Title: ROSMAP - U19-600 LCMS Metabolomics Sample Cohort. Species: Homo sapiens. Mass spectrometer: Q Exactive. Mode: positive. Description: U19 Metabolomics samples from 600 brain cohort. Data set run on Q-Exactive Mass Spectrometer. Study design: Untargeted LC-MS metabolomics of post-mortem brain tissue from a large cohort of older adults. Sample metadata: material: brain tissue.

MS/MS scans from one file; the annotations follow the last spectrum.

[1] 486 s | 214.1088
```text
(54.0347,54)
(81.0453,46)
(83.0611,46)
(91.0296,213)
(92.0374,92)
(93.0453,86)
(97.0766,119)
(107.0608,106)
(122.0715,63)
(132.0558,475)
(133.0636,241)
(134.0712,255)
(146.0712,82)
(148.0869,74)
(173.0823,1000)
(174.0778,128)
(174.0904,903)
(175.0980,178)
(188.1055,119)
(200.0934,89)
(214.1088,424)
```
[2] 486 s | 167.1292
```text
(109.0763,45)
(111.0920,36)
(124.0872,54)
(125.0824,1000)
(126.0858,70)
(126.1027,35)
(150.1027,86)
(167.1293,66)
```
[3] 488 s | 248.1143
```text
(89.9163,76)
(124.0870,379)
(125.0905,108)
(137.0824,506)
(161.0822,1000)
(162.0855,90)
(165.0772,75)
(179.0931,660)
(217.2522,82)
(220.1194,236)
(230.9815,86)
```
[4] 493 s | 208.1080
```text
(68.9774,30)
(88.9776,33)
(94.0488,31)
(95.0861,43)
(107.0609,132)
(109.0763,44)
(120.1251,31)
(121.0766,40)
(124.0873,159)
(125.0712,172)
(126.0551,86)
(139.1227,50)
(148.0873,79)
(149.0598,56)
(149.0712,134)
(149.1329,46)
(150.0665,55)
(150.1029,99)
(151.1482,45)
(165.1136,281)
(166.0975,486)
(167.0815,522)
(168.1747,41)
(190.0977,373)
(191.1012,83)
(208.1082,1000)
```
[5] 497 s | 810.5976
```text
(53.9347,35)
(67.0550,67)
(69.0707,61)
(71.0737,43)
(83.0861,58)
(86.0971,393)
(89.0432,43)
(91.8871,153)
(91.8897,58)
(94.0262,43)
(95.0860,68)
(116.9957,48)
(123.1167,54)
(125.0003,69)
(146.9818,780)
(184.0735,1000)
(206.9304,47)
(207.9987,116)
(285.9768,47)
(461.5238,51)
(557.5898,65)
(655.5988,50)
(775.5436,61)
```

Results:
1 (214.1088): Ion formula C11H12N5+; adduct and structure open.
Peaks: 54.0347: C3H4N+ | 81.0453: C4H5N2+ | 83.0611: C4H7N2+ | 91.0296: C5H3N2+ | 93.0453: C5H5N2+ | 97.0766: C5H9N2+ | 107.0608: C6H7N2+ | 122.0715: C6H8N3+ (loss of C5H4N2) | 132.0558: C7H6N3+ (loss of C4H6N2) | 133.0636: C7H7N3+• | 134.0712: C7H8N3+ (loss of C4H4N2) | 146.0712: C8H8N3+ (loss of C3H4N2) | 148.0869: C8H10N3+ (loss of C3H2N2) | 173.0823: C9H9N4+ (loss of C2H3N) | 174.0778: C8H8N5+ (loss of C3H4) | 174.0904: C9H10N4+• | 175.0980: C9H11N4+ (loss of C2HN) | 188.1055: C10H12N4+• | 200.0934: C10H10N5+ (loss of CH2) | 214.1088: C11H12N5+ (precursor)
2 (167.1292): Ion formula C8H15N4+; adduct and structure open. Estimated probability 1.00.
Peaks: 109.0763: C6H9N2+ (loss of C2H6N2) | 124.0872: C6H10N3+ (loss of C2H5N) | 125.0824: C5H9N4+ (loss of C3H6) | 150.1027: C8H12N3+ (loss of NH3) | 167.1293: C8H15N4+ (precursor)
3 (248.1143): Best ion formula, uncertain: C11H14N5O2+.
Peaks: 124.0870: C6H10N3+ | 137.0824: C6H9N4+ | 161.0822: C8H9N4+ (loss of C3H5NO2) | 165.0772: C7H9N4O+ (loss of C4H5NO) | 179.0931: C8H11N4O+ (loss of C3H3NO) | 220.1194: C10H14N5O+ (loss of CO)
4 (208.1080): Ion formula C10H14N3O2+; adduct and structure open.
Peaks: 95.0861: C7H11+ | 107.0609: C6H7N2+ | 109.0763: C6H9N2+ (loss of C4H5NO2) | 121.0766: C7H9N2+ (loss of C3H5NO2) | 124.0873: C6H10N3+ (loss of C4H4O2) | 125.0712: C6H9N2O+ (loss of C4H5NO) | 126.0551: C6H8NO2+ (loss of C4H6N2) | 148.0873: C8H10N3+ (loss of C2H4O2) | 149.0598: C9H9O2+ (loss of CH5N3) | 149.0712: C8H9N2O+ (loss of C2H5NO) | 150.0665: C7H8N3O+ (loss of C3H6O) | 150.1029: C8H12N3+ (loss of C2H2O2) | 166.0975: C8H12N3O+ (loss of C2H2O) | 167.0815: C8H11N2O2+ (loss of C2H3N) | 190.0977: C10H12N3O+ (loss of H2O) | 208.1082: C10H14N3O2+ (precursor)
5 (810.5976): Ion formula C44H86NNaO8P+; adduct and structure open. Another ion of the same compound would help confirm this.
Peaks: 67.0550: C5H7+ | 69.0707: C5H9+ | 83.0861: C6H11+ | 86.0971: C5H12N+ | 94.0262: C3H5NNaO+ | 95.0860: C7H11+ | 123.1167: C9H15+ | 146.9818: C2H5NaO4P+ | 206.9304: C2HNaO8P+ | 207.9987: C3H8NNaO6P+
